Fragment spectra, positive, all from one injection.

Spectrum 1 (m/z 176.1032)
strong (>30%): 70.066 [C4H8N+] 60.056 116.071 [C5H10NO2+ loss of CH4N2O] 159.077 [C6H11N2O3+ loss of NH3]
medium (5-30%): 130.098 [C5H12N3O+ loss of CH2O2] 113.071 [C5H9N2O+ loss of CH5NO2] 158.093 115.087 [C5H11N2O+ loss of CH3NO2] 176.103 [C6H14N3O3+ (precursor)] 112.087 71.069 160.075 72.081 172.953
weak (<5%): 117.074 157.109 114.055 [C5H8NO2+ loss of CH6N2O] 71.049 153.937 154.942 84.081 95.013
Assignment: Tentative: Citrulline (C6H13N3O3, [M+H]+), N=C(O)NCCCC(N)C(=O)O, or a close isomer. Compound class: Organic acids and derivatives > Carboxylic acids and derivatives. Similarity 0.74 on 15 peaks. Retention time: 0.3 min.

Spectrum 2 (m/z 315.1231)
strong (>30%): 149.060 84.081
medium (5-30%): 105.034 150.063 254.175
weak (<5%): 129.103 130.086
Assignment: Unknown. Retention time: 2.2 min.

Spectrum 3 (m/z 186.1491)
strong (>30%): 123.081 [C8H11O+ loss of C2H9NO] 140.144 [C9H18N+ loss of CH2O2] 81.070 [C6H9+] 116.952 109.065 [C7H9O+ loss of C3H11NO] 55.935 163.940 119.975 123.117 [C9H15+ loss of CH5NO2] 95.086 [C7H11+ loss of C3H9NO2] 128.951 125.096 [C8H13O+ loss of C2H7NO] 151.076 111.081 [C7H11O+ loss of C3H9NO] 105.935 117.960 186.149 [C10H20NO2+ (precursor)] 118.968
medium (5-30%): 79.055 [C6H7+] 153.091 141.091 [C8H13O2+ loss of C2H7N] 169.086
Assignment: Composition C10H20NO2+; not identified further. Retention time: 2.5 min.
Ranked candidates: Geranic acid, CC(C)=CCCC(C)=CC(=O)O as [M+NH4]+ (0.11); 2-aminodec-9-enoic acid, C=CCCCCCCC(N)C(=O)O as [M+H]+ (0.08); Atagabalin, CC1CC(CN)(CC(=O)O)CC1C as [M+H]+ (0.04); something else (0.77)

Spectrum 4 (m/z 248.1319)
strong (>30%): 159.084 [C8H15OS+ loss of C3H7NO2] 122.027 [C3H8NO2S+] 127.112 [C8H15O+] 124.087
medium (5-30%): 58.066 [C3H8N+] 67.055 [C5H7+] 140.144 [C9H18N+] 224.928 109.101 [C8H13+] 213.113 57.034 [C3H5O+] 137.060 [C8H9O2+] 79.054 [C6H7+] 167.107 [C10H15O2+ loss of CH7NOS] 109.065 [C7H9O+] 208.944 125.096 [C8H13O+] 89.006 [C3H5OS+] 55.055 [C4H7+] 95.086 [C7H11+] 128.115 69.070 [C5H9+]
Assignment: C11H22NO3S+; most likely C11H21NO3S as [M+H]+. No structure assigned. Likely class: Carboxylic acids and derivatives. Retention time: 2.7 min.
Ranked candidates for C11H21NO3S [M+H]+: CCCCCC(=O)CCSCC(N)C(=O)O (in silico) (0.10); something else (0.90)

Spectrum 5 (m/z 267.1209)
strong (>30%): 267.121 [C12H20NaO5+ (precursor)]
medium (5-30%): 105.034 [C7H5O+] 163.075 [C10H11O2+]
weak (<5%): 87.044 [C4H7O2+] 97.065 [C6H9O+] 101.060 [C5H9O2+] 228.802 185.900 101.030
Assignment: Composition C12H20NaO5+; not identified further. Another ion of the same compound would help confirm this. Retention time: 2.8 min.

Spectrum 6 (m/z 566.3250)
strong (>30%): 104.107 [C5H14NO+] 184.074
medium (5-30%): 86.097 [C5H12N+] 125.000 60.081 [C3H10N+]
weak (<5%): 105.110 185.077 91.892 89.060 163.016
Assignment: Composition C28H50NNaO7P+; not identified further. Retention time: 4.7 min.

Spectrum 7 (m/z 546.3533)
strong (>30%): 146.982 [C2H5NaO4P+] 86.097 [C5H12N+]
medium (5-30%): 341.305 [C21H41O3+] 487.280 [C23H45NaO7P+ loss of C3H9N] 57.070 [C4H9+] 104.107 [C5H14NO+] 71.086 [C5H11+] 184.074 95.086 [C7H11+] 85.101 [C6H13+] 342.309
weak (<5%): 546.354 [C26H54NNaO7P+ (precursor)] 81.070 [C6H9+] 83.086 [C6H11+] 109.101 97.101 69.070 57.034 488.283 71.073 87.100
Assignment: Composition C26H54NNaO7P+; not identified further. Likely class: Glycerophospholipids. Retention time: 5.5 min.

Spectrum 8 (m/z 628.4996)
strong (>30%): 89.060 [C4H9O2+] 133.086 [C6H13O3+]
medium (5-30%): 104.107 91.893 91.890 57.070 [C4H9+] 87.044 [C4H7O2+] 177.113 [C8H17O4+] 67.055 [C5H7+] 132.149 591.293
weak (<5%): 185.040 482.800 87.990 598.741 141.054 [C7H9O3+] 73.065 [C4H9O+] 90.063 183.180 103.056 59.050 60.063
Assignment: Composition C32H70NO10+; not identified further. Likely class: Organooxygen compounds. Retention time: 6.4 min.

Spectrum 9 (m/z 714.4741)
strong (>30%): 184.074 [C5H15NO4P+]
medium (5-30%): 86.097 [C5H12N+] 89.060 59.050 [C3H7O+] 60.081 [C3H10N+] 125.000 [C2H6O4P+] 133.086
weak (<5%): 185.077 87.044 147.102 103.075
Assignment: Composition C38H69NO9P+; not identified further. Likely class: Glycerophospholipids. Retention time: 6.4 min.

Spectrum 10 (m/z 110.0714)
strong (>30%): 110.071 [C5H8N3+ (precursor)]
medium (5-30%): 69.045 [C3H5N2+ loss of C2H3N] 70.066 [C4H8N+ loss of CN2] 68.050 [C4H6N+ loss of CH2N2] 88.004 83.061 [C4H7N2+ loss of HCN] 93.045 [C5H5N2+ loss of NH3]
weak (<5%): 58.053 97.010 70.040 81.045 94.065 70.053 82.065 96.068 56.050 96.056 54.034 71.061 [C3H7N2+ loss of C2HN] 84.081 89.002 98.007
Assignment: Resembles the [M+H]+ spectrum of Betazole (NCCc1cc[nH]n1, m/z 112.0869); the precursor differs by -H2. Ion C5H8N3+, neutral C5H7N3. Treat the relationship as a lead only. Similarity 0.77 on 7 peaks. Retention time: 7.2 min.

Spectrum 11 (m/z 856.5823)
strong (>30%): 184.074 [C5H15NO4P+] 86.097 [C5H12N+] 146.982
medium (5-30%): 125.000 [C2H6O4P+]
weak (<5%): 67.055 [C5H7+] 185.077 57.070 59.050 801.875 79.054 535.715 91.891 715.275 260.140 204.192 726.418 360.214 338.158 93.070 426.332 418.485 60.081
Assignment: Lipid PC 42:9 (C50H82NO8P, [M+H]+); chains and positions are not fixed. Retention time: 7.3 min.

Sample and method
Organism or sample type: Mus musculus
Acquired on: Q Exactive
Run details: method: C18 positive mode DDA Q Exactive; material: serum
Study: Maternal Infant Mouse Antibiotics
Keywords: antibiotics, milk
